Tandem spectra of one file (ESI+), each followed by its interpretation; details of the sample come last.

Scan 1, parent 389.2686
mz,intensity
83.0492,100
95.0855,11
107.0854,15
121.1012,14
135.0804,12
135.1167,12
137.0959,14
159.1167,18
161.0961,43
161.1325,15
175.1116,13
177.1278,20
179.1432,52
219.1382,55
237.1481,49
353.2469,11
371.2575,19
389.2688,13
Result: Composition C24H37O4+; not identified further. Retention time: 181 s.

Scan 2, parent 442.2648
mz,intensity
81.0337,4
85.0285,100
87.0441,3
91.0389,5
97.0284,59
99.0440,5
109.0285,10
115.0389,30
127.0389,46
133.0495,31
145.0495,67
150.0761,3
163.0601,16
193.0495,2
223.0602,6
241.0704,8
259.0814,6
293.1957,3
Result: [M+NH4]+, C19H36O10, CCCCCCCCOC1OC(COC2OCC(O)C(O)C2O)C(O)C(O)C1O, 2-octoxy-6-[[(2S,3R,4S,5R)-3,4,5-trihydroxyoxan-2-yl]oxymethyl]oxane-3,4,5-triol [level 2] A positional isomer or stereoisomer could give the same spectrum. Retention time: 184 s.

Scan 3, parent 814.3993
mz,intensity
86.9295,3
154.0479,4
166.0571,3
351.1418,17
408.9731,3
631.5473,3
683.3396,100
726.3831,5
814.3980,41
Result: No annotation. Retention time: 177 s.

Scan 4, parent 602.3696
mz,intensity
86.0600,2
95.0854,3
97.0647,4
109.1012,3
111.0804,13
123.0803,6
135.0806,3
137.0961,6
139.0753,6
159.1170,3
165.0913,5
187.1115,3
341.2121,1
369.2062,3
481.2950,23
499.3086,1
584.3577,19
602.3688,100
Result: Composition C34H52NO8+; not identified further. Retention time: 189 s.

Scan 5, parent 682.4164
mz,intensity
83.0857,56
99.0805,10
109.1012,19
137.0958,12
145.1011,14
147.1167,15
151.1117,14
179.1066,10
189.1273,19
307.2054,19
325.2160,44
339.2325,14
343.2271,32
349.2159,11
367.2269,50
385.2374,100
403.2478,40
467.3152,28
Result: Likely formula C36H56O11 ([M+NH4]+, ion C36H60NO11+). Class: Steroids and steroid derivatives. Retention time: 194 s.

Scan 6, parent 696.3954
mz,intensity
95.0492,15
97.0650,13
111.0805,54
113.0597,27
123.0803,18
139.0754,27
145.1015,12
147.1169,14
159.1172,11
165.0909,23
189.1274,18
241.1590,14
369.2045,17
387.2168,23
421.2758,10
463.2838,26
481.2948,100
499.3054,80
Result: C36H54O12, [M+NH4]+: arvenin III or an isomer (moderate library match). CC(C)(O)C=CC(=O)C(C)(O)C1C(O)CC2(C)C3CC=C4C(CC(OC5OC(CO)C(O)C(O)C5O)C(=O)C4(C)C)C3(C)C(=O)CC12C. Compound class: Lipids and lipid-like molecules / Steroids and steroid derivatives. Retention time: 194 s.

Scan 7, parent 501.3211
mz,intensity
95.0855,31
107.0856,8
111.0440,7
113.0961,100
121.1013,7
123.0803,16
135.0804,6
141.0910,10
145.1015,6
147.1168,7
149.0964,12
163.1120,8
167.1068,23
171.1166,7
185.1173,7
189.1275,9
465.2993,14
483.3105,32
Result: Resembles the [M+H-H2O]+ spectrum of Cucurbitacin IIb (CC(C)(O)CCC(=O)C(C)(O)C1C(O)CC2(C)C3CC=C4C(CC(O)C(O)C4(C)C)C3(C)C(=O)CC12C, m/z 503.3367); the precursor differs by -H2. Ion formula C30H45O6+. The scaffold is a hypothesis. Retention time: 191 s.

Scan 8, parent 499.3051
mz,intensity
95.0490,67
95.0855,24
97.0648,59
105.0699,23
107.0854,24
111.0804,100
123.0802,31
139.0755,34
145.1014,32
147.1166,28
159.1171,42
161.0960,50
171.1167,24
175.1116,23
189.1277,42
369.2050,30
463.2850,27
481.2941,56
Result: Composition C30H43O6+; not identified further. Class: Steroids and steroid derivatives. Retention time: 205 s.

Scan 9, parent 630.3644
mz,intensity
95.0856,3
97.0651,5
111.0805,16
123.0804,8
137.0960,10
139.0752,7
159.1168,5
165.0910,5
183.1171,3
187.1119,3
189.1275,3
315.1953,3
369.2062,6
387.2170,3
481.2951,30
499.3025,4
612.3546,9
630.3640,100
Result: Ion formula probably C35H52NO9+. This ion alone may not settle the call. Retention time: 191 s.

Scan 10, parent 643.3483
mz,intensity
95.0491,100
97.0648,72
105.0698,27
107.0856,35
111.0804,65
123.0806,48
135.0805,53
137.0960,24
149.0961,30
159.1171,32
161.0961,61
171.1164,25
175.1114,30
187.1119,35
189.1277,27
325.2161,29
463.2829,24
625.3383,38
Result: Composition C36H51O10+; not identified further. Class: Steroids and steroid derivatives. Retention time: 173 s.

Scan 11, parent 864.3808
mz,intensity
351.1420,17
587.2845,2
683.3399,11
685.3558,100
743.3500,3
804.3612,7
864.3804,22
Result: Not annotated. Retention time: 181 s.

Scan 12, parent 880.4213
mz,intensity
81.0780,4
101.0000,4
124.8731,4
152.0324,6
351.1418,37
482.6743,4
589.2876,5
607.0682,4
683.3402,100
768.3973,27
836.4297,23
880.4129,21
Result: No annotation. Retention time: 195 s.

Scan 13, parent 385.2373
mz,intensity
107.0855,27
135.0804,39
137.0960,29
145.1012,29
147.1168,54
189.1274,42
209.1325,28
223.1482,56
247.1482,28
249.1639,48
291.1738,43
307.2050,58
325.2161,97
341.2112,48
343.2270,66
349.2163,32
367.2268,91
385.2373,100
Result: Composition C24H33O4+; not identified further. Class: Steroids and steroid derivatives. May be an in-source fragment. Retention time: 193 s.

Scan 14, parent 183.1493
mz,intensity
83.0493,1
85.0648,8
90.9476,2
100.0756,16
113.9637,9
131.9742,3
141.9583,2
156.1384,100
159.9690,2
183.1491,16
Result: Likely formula C10H18N2O ([M+H]+, ion C10H19N2O+). Retention time: 171 s.

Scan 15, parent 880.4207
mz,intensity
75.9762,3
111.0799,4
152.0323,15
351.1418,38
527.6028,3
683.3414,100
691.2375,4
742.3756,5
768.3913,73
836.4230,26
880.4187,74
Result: No annotation. Retention time: 188 s.

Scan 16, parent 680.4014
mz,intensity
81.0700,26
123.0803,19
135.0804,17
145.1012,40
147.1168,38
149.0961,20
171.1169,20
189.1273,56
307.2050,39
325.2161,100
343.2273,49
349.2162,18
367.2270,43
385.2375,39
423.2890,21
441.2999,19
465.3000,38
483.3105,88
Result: Likely formula C36H54O11 ([M+NH4]+, ion C36H58NO11+). Class: Steroids and steroid derivatives. Retention time: 196 s.

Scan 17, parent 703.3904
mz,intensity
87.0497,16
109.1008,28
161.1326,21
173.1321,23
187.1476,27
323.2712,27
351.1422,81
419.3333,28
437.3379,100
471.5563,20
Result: Formula only (level 4): C45H51FN2O4, [M+H]+. Retention time: 199 s.

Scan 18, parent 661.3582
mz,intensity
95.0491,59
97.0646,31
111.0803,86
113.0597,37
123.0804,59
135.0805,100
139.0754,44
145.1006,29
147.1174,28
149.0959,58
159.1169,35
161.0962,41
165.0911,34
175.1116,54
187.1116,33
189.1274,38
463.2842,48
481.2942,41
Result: Composition C36H53O11+; not identified further. Retention time: 172 s.

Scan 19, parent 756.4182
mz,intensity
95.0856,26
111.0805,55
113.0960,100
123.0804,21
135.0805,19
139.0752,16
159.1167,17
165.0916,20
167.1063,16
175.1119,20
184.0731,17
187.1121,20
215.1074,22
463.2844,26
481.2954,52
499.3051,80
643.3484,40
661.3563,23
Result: Likely formula C38H58O14 ([M+NH4]+, ion C38H62NO14+). Class: Steroids and steroid derivatives. Retention time: 173 s.
Candidates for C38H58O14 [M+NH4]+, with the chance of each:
CC(=O)OC(C)(C)CCC(=O)C(C)(O)C1C(O)CC2(C)C3C(O)C=C4C(CC(OC5OC(CO)C(O)C(O)C5O)C(=O)C4(C)C)C3(C)C(=O)CC12C (in silico) 12%
not listed 88%

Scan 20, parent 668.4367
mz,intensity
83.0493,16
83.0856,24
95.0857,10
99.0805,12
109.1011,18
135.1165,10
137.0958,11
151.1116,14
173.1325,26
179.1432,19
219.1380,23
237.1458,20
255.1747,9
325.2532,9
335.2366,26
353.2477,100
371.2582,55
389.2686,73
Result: Likely formula C36H58O10 ([M+NH4]+, ion C36H62NO10+). Class: Steroids and steroid derivatives. Retention time: 180 s.

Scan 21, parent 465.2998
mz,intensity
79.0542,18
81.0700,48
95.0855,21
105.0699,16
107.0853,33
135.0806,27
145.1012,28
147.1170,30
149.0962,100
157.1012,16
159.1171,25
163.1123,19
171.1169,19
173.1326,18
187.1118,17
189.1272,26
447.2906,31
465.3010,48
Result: Level 3: related to the [M+H-2H2O]+ ion of 3-Epi-Isocucurbitacin D, CC(C)(O)C=CC(=O)C(C)(O)C1C(O)CC2(C)C3CC=C4C(CC(=O)C(O)C4(C)C)C3(C)C(=O)CC12C, with -O (-15.9949 Da). That gives C30H41O4+. Treat the relationship as a lead only. Possibly an in-source product of scan 16. Retention time: 198 s.

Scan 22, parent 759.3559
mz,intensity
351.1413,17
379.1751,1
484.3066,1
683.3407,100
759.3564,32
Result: Likely formula C38H56O14 ([M+Na]+, ion C38H56NaO14+). Class: Steroids and steroid derivatives. Retention time: 199 s.
Candidates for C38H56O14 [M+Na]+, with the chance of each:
CC(=O)OC(C)(C)C=CC(=O)C(C)(O)C1C(O)CC2(C)C3CC=C4C(CC(OC5OC(CO)C(O)C(O)C5O)C(=O)C4(C)C)C3(CO)C(=O)CC12C 6%
CC(C)(C=CC(=O)C(C)(O)C1C(O)CC2(C)C3CC=C4C(CC(OC5OC(CO)C(O)C(O)C5O)C(=O)C4(C)C)C3(C)C(=O)CC12C)OC(=O)CO (in silico) 4%
not listed 90%

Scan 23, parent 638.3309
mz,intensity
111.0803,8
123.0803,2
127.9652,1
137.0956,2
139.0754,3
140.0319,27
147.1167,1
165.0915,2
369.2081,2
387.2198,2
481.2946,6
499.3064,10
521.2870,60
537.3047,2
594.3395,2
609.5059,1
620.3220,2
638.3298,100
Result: No confident match or formula. Retention time: 187 s.

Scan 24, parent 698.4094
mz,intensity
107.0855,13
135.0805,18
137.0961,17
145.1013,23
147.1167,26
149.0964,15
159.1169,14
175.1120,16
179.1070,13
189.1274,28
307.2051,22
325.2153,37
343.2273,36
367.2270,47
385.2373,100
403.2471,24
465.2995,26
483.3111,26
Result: Likely formula C36H56O12 ([M+NH4]+, ion C36H60NO12+). Class: Steroids and steroid derivatives. Retention time: 182 s.
Candidates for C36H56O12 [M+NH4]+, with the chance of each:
CC(C)(O)C=CC(O)C(C)(O)C1C(O)CC2(C)C3CC=C4C(CC(OC5OC(CO)C(O)C(O)C5O)C(=O)C4(C)C)C3(C)C(=O)CC12C (in silico) 11%
CC1(C)C(=O)C(OC2OC(CO)C(O)C(O)C2O)CC2C1=CCC1C2(C)C(=O)CC2(C)C(C3(C)OC(C(C)(C)O)CC3O)C(O)CC12C 6%
CC(=CC1CC(C)(O)C2C(CC3(C)C4C(O)C=C5C(CC(OC6OC(CO)C(O)C(O)C6O)C(O)C5(C)C)C4(C)C(=O)CC23C)O1)CO 4%
not listed 79%

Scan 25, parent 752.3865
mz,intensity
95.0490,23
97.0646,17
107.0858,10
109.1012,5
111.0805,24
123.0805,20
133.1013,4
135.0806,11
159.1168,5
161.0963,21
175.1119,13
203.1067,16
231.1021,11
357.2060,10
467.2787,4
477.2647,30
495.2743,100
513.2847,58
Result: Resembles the [M+NH4]+ spectrum of Cucurbitacin B 2-O-beta-D-glucoside (CC(=O)OC(C)(C)C=CC(=O)C(C)(O)C1C(O)CC2(C)C3CC=C4C(CC(OC5OC(CO)C(O)C(O)C5O)C(=O)C4(C)C)C3(C)C(=O)CC12C, m/z 738.4059); the precursor differs by +O -H2. That gives C38H54O14 ([M+NH4]+). The formula is firmer than the structure. Retention time: 190 s.

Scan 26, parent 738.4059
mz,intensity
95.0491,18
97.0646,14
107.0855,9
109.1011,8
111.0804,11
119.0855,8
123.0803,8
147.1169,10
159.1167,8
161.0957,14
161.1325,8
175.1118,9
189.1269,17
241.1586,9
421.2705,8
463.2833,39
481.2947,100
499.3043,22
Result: Tentative: Cucurbitacin B 2-O-beta-D-glucoside (C38H56O13, [M+NH4]+), CC(=O)OC(C)(C)C=CC(=O)C(C)(O)C1C(O)CC2(C)C3CC=C4C(CC(OC5OC(CO)C(O)C(O)C5O)C(=O)C4(C)C)C3(C)C(=O)CC12C, or a close isomer. Retention time: 199 s.

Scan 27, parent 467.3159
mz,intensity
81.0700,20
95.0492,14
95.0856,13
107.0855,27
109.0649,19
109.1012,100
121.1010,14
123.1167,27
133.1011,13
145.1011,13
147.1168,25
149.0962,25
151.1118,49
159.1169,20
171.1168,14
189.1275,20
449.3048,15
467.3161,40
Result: Composition C30H43O4+; not identified further. May be an in-source fragment. Retention time: 193 s.

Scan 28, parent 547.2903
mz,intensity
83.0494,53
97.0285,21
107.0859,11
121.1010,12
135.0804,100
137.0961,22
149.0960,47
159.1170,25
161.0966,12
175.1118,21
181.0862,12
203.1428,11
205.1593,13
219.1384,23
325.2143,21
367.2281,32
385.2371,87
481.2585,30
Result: Composition C30H43O9+; not identified further. Class: Steroids and steroid derivatives. Retention time: 174 s.

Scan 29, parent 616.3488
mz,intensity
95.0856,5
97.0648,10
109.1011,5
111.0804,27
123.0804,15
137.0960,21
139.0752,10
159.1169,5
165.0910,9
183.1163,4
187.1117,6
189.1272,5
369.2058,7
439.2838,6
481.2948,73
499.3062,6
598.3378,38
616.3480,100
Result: Precursor ion composition C34H50NO9+; no structure assigned. Retention time: 187 s.

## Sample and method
Source: Cucumis melo
Mass spectrometer: Q Exactive
Material: root, start section
Treatment: Bacillus velezensis FZB42
Time: 5 days
Study: bacterized roots
Keywords: Bacterized melon roots
Repository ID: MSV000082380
